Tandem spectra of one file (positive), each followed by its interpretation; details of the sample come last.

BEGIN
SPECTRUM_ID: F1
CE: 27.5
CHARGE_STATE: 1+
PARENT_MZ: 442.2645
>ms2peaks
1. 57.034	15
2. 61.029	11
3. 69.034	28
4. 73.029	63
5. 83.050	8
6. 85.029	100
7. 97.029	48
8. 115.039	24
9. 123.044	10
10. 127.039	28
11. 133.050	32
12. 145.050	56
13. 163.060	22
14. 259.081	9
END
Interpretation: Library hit: 2-octoxy-6-[[(2S,3R,4S,5R)-3,4,5-trihydroxyoxan-2-yl]oxymethyl]oxane-3,4,5-triol; C19H36O10; [M+NH4]+; C1(O)C(O)COC(OCC2OC(OCCCCCCCC)C(O)C(O)C2O)C1O. Regioisomers cannot be ruled out by MS2. Belongs to Fatty Acyls.
Assigned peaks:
  m/z 57.034 C3H5O+
  m/z 61.029 C2H5O2+
  m/z 69.034 C4H5O+
  m/z 73.029 C3H5O2+
  m/z 85.029 C4H5O2+
  m/z 97.029 C5H5O2+
  m/z 115.039 C5H7O3+
  m/z 127.039 C6H7O3+
  m/z 133.050 C5H9O4+
  m/z 145.050 C6H9O4+
  m/z 163.060 C6H11O5+

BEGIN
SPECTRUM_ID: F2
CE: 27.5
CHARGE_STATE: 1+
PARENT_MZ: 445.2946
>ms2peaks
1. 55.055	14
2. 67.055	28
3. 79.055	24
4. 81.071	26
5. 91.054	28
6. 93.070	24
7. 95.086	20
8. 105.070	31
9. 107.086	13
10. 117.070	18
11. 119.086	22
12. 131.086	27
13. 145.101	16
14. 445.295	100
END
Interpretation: The ion is C27H41O5+. Estimated probability 0.99.
Assigned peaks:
  m/z 55.055 C4H7+
  m/z 67.055 C5H7+
  m/z 79.055 C6H7+
  m/z 81.071 C6H9+
  m/z 91.054 C7H7+
  m/z 93.070 C7H9+
  m/z 95.086 C7H11+
  m/z 105.070 C8H9+
  m/z 107.086 C8H11+
  m/z 117.070 C9H9+
  m/z 119.086 C9H11+
  m/z 131.086 C10H11+
  m/z 145.101 C11H13+
  m/z 445.295 C27H41O5+ (precursor)

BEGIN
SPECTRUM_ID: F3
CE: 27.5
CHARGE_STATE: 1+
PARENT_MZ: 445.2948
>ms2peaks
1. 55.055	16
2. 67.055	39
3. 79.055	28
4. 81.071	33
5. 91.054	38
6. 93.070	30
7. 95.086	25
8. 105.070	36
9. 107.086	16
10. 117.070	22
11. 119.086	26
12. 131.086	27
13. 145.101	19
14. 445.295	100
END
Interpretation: The ion is C27H41O5+. Estimated probability 0.99.
Assigned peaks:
  m/z 55.055 C4H7+
  m/z 67.055 C5H7+
  m/z 79.055 C6H7+
  m/z 81.071 C6H9+
  m/z 91.054 C7H7+
  m/z 93.070 C7H9+
  m/z 95.086 C7H11+
  m/z 105.070 C8H9+
  m/z 107.086 C8H11+
  m/z 117.070 C9H9+
  m/z 119.086 C9H11+
  m/z 131.086 C10H11+
  m/z 145.101 C11H13+
  m/z 445.295 C27H41O5+ (precursor)

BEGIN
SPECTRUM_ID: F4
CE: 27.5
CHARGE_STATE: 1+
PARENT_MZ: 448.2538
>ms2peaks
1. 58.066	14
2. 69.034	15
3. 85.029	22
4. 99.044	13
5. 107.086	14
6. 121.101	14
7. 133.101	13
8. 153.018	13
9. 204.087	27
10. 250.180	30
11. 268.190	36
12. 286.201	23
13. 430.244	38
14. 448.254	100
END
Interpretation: Ion formula probably C21H38NO9+. Estimated probability 0.81.
Assigned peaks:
  m/z 58.066 C3H8N+
  m/z 69.034 C4H5O+
  m/z 85.029 C4H5O2+
  m/z 99.044 C5H7O2+
  m/z 107.086 C8H11+
  m/z 121.101 C9H13+
  m/z 133.101 C10H13+
  m/z 153.018 C7H5O4+
  m/z 204.087 C8H14NO5+
  m/z 250.180 C15H24NO2+
  m/z 268.190 C15H26NO3+
  m/z 286.201 C15H28NO4+
  m/z 430.244 C21H36NO8+ (loss of H2O)
  m/z 448.254 C21H38NO9+ (precursor)

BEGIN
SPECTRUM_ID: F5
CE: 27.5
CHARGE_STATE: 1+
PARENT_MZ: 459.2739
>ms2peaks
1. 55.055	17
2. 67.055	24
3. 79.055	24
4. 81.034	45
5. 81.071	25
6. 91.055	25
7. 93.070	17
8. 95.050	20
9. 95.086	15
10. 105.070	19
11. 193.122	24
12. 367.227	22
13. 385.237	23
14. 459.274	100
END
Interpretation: The ion is C27H39O6+. Estimated probability 0.94.
Assigned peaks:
  m/z 55.055 C4H7+
  m/z 67.055 C5H7+
  m/z 79.055 C6H7+
  m/z 81.034 C5H5O+
  m/z 81.071 C6H9+
  m/z 91.055 C7H7+
  m/z 93.070 C7H9+
  m/z 95.050 C6H7O+
  m/z 95.086 C7H11+
  m/z 105.070 C8H9+
  m/z 193.122 C12H17O2+
  m/z 367.227 C24H31O3+ (loss of C3H8O3)
  m/z 385.237 C24H33O4+ (loss of C3H6O2)
  m/z 459.274 C27H39O6+ (precursor)

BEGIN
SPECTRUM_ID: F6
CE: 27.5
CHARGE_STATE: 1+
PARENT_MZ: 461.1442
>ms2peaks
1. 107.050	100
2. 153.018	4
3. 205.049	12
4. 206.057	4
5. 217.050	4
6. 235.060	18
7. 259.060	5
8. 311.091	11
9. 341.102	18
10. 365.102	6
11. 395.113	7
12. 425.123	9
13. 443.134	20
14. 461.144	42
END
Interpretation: The ion is C23H25O10+. Estimated probability 1.00.
Assigned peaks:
  m/z 107.050 C7H7O+
  m/z 153.018 C7H5O4+
  m/z 205.049 C11H9O4+
  m/z 235.060 C12H11O5+
  m/z 259.060 C14H11O5+
  m/z 311.091 C18H15O5+
  m/z 341.102 C19H17O6+
  m/z 365.102 C21H17O6+ (loss of C2H8O4)
  m/z 395.113 C22H19O7+ (loss of CH6O3)
  m/z 425.123 C23H21O8+ (loss of 2 H2O)
  m/z 443.134 C23H23O9+ (loss of H2O)
  m/z 461.144 C23H25O10+ (precursor)

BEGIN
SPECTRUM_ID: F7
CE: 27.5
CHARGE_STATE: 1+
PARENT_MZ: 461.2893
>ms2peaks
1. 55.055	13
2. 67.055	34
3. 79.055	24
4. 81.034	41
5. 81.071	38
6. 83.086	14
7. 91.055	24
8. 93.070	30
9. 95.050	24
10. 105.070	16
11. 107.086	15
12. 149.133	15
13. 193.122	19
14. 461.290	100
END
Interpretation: The ion is C27H41O6+. Estimated probability 0.97.
Assigned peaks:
  m/z 55.055 C4H7+
  m/z 67.055 C5H7+
  m/z 79.055 C6H7+
  m/z 81.034 C5H5O+
  m/z 81.071 C6H9+
  m/z 83.086 C6H11+
  m/z 91.055 C7H7+
  m/z 93.070 C7H9+
  m/z 95.050 C6H7O+
  m/z 105.070 C8H9+
  m/z 107.086 C8H11+
  m/z 149.133 C11H17+
  m/z 193.122 C12H17O2+
  m/z 461.290 C27H41O6+ (precursor)

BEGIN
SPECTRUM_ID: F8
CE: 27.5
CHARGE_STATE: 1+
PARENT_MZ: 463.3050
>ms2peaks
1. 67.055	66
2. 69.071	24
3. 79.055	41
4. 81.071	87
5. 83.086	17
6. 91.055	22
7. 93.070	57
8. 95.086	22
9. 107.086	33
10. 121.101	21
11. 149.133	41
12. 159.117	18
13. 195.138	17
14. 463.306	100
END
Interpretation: The ion is C27H43O6+. Estimated probability 0.95.
Assigned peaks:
  m/z 67.055 C5H7+
  m/z 69.071 C5H9+
  m/z 79.055 C6H7+
  m/z 81.071 C6H9+
  m/z 83.086 C6H11+
  m/z 91.055 C7H7+
  m/z 93.070 C7H9+
  m/z 95.086 C7H11+
  m/z 107.086 C8H11+
  m/z 121.101 C9H13+
  m/z 149.133 C11H17+
  m/z 159.117 C12H15+
  m/z 195.138 C12H19O2+
  m/z 463.306 C27H43O6+ (precursor)

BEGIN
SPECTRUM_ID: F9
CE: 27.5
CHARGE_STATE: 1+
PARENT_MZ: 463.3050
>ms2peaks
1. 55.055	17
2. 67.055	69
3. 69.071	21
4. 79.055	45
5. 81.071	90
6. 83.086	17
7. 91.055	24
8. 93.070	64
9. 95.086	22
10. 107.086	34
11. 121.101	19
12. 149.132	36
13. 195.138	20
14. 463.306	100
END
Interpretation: The ion is C27H43O6+. Estimated probability 0.95.
Assigned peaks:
  m/z 55.055 C4H7+
  m/z 67.055 C5H7+
  m/z 69.071 C5H9+
  m/z 79.055 C6H7+
  m/z 81.071 C6H9+
  m/z 83.086 C6H11+
  m/z 91.055 C7H7+
  m/z 93.070 C7H9+
  m/z 95.086 C7H11+
  m/z 107.086 C8H11+
  m/z 121.101 C9H13+
  m/z 149.132 C11H17+
  m/z 195.138 C12H19O2+
  m/z 463.306 C27H43O6+ (precursor)

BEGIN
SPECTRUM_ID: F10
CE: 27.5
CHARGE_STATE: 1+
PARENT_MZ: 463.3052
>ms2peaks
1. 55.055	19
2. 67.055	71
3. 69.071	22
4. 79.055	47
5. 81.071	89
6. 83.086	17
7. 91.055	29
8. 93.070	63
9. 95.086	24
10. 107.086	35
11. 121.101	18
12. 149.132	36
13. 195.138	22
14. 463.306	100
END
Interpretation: The ion is C27H43O6+. Estimated probability 0.95.
Assigned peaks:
  m/z 55.055 C4H7+
  m/z 67.055 C5H7+
  m/z 69.071 C5H9+
  m/z 79.055 C6H7+
  m/z 81.071 C6H9+
  m/z 83.086 C6H11+
  m/z 91.055 C7H7+
  m/z 93.070 C7H9+
  m/z 95.086 C7H11+
  m/z 107.086 C8H11+
  m/z 121.101 C9H13+
  m/z 149.132 C11H17+
  m/z 195.138 C12H19O2+
  m/z 463.306 C27H43O6+ (precursor)

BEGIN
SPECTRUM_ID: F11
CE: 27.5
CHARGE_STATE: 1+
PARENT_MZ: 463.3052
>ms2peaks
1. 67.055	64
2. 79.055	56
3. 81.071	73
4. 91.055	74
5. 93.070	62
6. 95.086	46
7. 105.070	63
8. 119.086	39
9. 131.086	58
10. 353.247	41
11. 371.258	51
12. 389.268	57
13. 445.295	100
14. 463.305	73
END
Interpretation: The ion is C27H43O6+. Estimated probability 0.93.
Assigned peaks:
  m/z 67.055 C5H7+
  m/z 79.055 C6H7+
  m/z 81.071 C6H9+
  m/z 91.055 C7H7+
  m/z 93.070 C7H9+
  m/z 95.086 C7H11+
  m/z 105.070 C8H9+
  m/z 119.086 C9H11+
  m/z 131.086 C10H11+
  m/z 353.247 C24H33O2+
  m/z 371.258 C24H35O3+ (loss of C3H8O3)
  m/z 389.268 C24H37O4+ (loss of C3H6O2)
  m/z 445.295 C27H41O5+ (loss of H2O)
  m/z 463.305 C27H43O6+ (precursor)

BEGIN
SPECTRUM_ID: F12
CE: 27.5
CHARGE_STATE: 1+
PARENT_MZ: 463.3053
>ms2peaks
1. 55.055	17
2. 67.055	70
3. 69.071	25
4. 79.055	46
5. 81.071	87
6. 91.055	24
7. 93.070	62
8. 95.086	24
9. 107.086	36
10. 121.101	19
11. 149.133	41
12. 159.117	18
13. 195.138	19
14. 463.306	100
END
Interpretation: The ion is C27H43O6+. Estimated probability 0.95.
Assigned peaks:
  m/z 55.055 C4H7+
  m/z 67.055 C5H7+
  m/z 69.071 C5H9+
  m/z 79.055 C6H7+
  m/z 81.071 C6H9+
  m/z 91.055 C7H7+
  m/z 93.070 C7H9+
  m/z 95.086 C7H11+
  m/z 107.086 C8H11+
  m/z 121.101 C9H13+
  m/z 149.133 C11H17+
  m/z 159.117 C12H15+
  m/z 195.138 C12H19O2+
  m/z 463.306 C27H43O6+ (precursor)

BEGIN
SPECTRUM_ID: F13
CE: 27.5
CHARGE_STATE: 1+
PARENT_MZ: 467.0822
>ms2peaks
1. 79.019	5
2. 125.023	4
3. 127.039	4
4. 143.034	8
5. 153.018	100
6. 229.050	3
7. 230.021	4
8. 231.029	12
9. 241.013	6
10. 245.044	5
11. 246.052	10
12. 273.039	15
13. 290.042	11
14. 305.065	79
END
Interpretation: The ion is C20H19O13+. Estimated probability 1.00.
Assigned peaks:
  m/z 79.019 C5H3O+
  m/z 125.023 C6H5O3+
  m/z 143.034 C6H7O4+
  m/z 153.018 C7H5O4+
  m/z 231.029 C12H7O5+
  m/z 245.044 C13H9O5+
  m/z 246.052 C13H10O5+•
  m/z 273.039 C14H9O6+
  m/z 290.042 C14H10O7+•
  m/z 305.065 C15H13O7+

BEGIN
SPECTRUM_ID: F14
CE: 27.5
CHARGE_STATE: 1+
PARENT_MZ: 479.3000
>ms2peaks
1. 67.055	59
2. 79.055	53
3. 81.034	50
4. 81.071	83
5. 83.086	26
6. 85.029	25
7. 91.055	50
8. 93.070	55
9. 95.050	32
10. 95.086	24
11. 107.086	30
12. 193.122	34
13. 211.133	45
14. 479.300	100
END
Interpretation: The ion is C27H43O7+. Estimated probability 0.93.
Assigned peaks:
  m/z 67.055 C5H7+
  m/z 79.055 C6H7+
  m/z 81.034 C5H5O+
  m/z 81.071 C6H9+
  m/z 83.086 C6H11+
  m/z 85.029 C4H5O2+
  m/z 91.055 C7H7+
  m/z 93.070 C7H9+
  m/z 95.050 C6H7O+
  m/z 95.086 C7H11+
  m/z 107.086 C8H11+
  m/z 193.122 C12H17O2+
  m/z 211.133 C12H19O3+
  m/z 479.300 C27H43O7+ (precursor)

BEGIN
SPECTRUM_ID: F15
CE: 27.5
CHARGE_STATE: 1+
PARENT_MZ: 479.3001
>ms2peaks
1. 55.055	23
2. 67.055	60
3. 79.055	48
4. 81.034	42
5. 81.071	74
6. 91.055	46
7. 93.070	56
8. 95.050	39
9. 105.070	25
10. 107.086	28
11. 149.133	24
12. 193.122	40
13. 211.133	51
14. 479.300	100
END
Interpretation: The ion is C27H43O7+. Estimated probability 0.93.
Assigned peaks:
  m/z 55.055 C4H7+
  m/z 67.055 C5H7+
  m/z 79.055 C6H7+
  m/z 81.034 C5H5O+
  m/z 81.071 C6H9+
  m/z 91.055 C7H7+
  m/z 93.070 C7H9+
  m/z 95.050 C6H7O+
  m/z 105.070 C8H9+
  m/z 107.086 C8H11+
  m/z 149.133 C11H17+
  m/z 193.122 C12H17O2+
  m/z 211.133 C12H19O3+
  m/z 479.300 C27H43O7+ (precursor)

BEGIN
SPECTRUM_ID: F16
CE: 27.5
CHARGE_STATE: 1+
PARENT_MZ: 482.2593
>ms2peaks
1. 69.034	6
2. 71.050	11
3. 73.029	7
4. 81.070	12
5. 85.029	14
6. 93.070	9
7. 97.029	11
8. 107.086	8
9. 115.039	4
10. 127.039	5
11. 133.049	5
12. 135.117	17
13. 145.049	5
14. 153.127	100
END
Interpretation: Ion C21H40NO11+, likely [M+NH4]+ of C21H36O11; structure open. Estimated probability 0.96.
Assigned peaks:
  m/z 69.034 C4H5O+
  m/z 71.050 C4H7O+
  m/z 73.029 C3H5O2+
  m/z 81.070 C6H9+
  m/z 85.029 C4H5O2+
  m/z 93.070 C7H9+
  m/z 97.029 C5H5O2+
  m/z 107.086 C8H11+
  m/z 127.039 C6H7O3+
  m/z 133.049 C5H9O4+
  m/z 135.117 C10H15+
  m/z 145.049 C6H9O4+
  m/z 153.127 C10H17O+
Possible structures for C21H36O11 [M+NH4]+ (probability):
  C=CC1(C)CCC(C(C)(C)OC2OC(COC3OCC(O)(CO)C3O)C(O)C(O)C2O)O1 (0.13)
  CC1(C)C2CCC(O)(COC3OC(COC4OCC(O)(CO)C4O)C(O)C(O)C3O)C1C2 (0.04)
  CC1(C)OC2(C)CCC1CC2OC1OC(COC2OCC(O)(CO)C2O)C(O)C(O)C1O (0.04)
  Linalool oxide D 3-[apiosyl-(1->6)-glucoside], C=CC1(C)CCC(OC2OC(COC3OCC(O)(CO)C3O)C(O)C(O)C2O)C(C)(C)O1 (0.04)
  not listed (0.75)

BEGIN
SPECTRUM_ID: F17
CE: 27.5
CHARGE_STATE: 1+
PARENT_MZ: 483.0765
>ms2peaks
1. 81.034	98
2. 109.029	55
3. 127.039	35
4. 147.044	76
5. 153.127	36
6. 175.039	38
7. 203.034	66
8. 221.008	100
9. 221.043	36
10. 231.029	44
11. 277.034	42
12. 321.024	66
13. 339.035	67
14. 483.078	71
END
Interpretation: The ion is best explained as C20H19O14+.
Assigned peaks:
  m/z 81.034 C5H5O+
  m/z 109.029 C6H5O2+
  m/z 127.039 C6H7O3+
  m/z 147.044 C9H7O2+
  m/z 175.039 C10H7O3+
  m/z 203.034 C11H7O4+
  m/z 231.029 C12H7O5+
  m/z 277.034 C13H9O7+
  m/z 321.024 C14H9O9+
  m/z 339.035 C14H11O10+
  m/z 483.078 C20H19O14+ (precursor)

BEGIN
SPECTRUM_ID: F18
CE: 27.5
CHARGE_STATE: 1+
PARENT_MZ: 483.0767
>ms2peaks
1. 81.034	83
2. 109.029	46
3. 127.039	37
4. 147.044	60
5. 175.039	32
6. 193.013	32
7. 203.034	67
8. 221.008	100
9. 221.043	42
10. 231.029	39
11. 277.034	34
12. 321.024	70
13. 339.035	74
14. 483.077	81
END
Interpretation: Formula only (level 4): ion C20H19O14+; adduct uncertain.
Assigned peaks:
  m/z 81.034 C5H5O+
  m/z 109.029 C6H5O2+
  m/z 127.039 C6H7O3+
  m/z 147.044 C9H7O2+
  m/z 175.039 C10H7O3+
  m/z 193.013 C9H5O5+
  m/z 203.034 C11H7O4+
  m/z 231.029 C12H7O5+
  m/z 277.034 C13H9O7+
  m/z 321.024 C14H9O9+
  m/z 339.035 C14H11O10+
  m/z 483.077 C20H19O14+ (precursor)

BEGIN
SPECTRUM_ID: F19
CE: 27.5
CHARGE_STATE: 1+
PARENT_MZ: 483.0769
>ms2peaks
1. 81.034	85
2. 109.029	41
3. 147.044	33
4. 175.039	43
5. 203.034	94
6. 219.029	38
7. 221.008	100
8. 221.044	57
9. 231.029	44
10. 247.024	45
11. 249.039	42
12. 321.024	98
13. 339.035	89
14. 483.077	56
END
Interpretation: The ion is C20H19O14+. Estimated probability 0.99.
Assigned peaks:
  m/z 81.034 C5H5O+
  m/z 109.029 C6H5O2+
  m/z 147.044 C9H7O2+
  m/z 175.039 C10H7O3+
  m/z 203.034 C11H7O4+
  m/z 219.029 C11H7O5+
  m/z 221.044 C11H9O5+
  m/z 231.029 C12H7O5+
  m/z 247.024 C12H7O6+
  m/z 249.039 C12H9O6+
  m/z 321.024 C14H9O9+
  m/z 339.035 C14H11O10+
  m/z 483.077 C20H19O14+ (precursor)

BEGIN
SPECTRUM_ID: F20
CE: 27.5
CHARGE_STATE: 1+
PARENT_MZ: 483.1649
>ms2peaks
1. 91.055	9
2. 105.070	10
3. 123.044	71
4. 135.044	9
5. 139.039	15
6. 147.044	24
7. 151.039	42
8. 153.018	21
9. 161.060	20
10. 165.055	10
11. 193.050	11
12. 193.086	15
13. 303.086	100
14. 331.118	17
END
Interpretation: The ion is C26H27O9+. Likely class: Flavonoids. Estimated probability 0.98.
Assigned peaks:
  m/z 91.055 C7H7+
  m/z 105.070 C8H9+
  m/z 123.044 C7H7O2+
  m/z 135.044 C8H7O2+
  m/z 139.039 C7H7O3+
  m/z 147.044 C9H7O2+
  m/z 151.039 C8H7O3+
  m/z 153.018 C7H5O4+
  m/z 161.060 C10H9O2+
  m/z 165.055 C9H9O3+
  m/z 193.050 C10H9O4+
  m/z 193.086 C11H13O3+
  m/z 303.086 C16H15O6+
  m/z 331.118 C18H19O6+

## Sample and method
Study organism: Vernicia fordii
Acquired on: Q Exactive
Title: Reference metabolome of Vernicia fordii, several tissues, redundant spectra removed
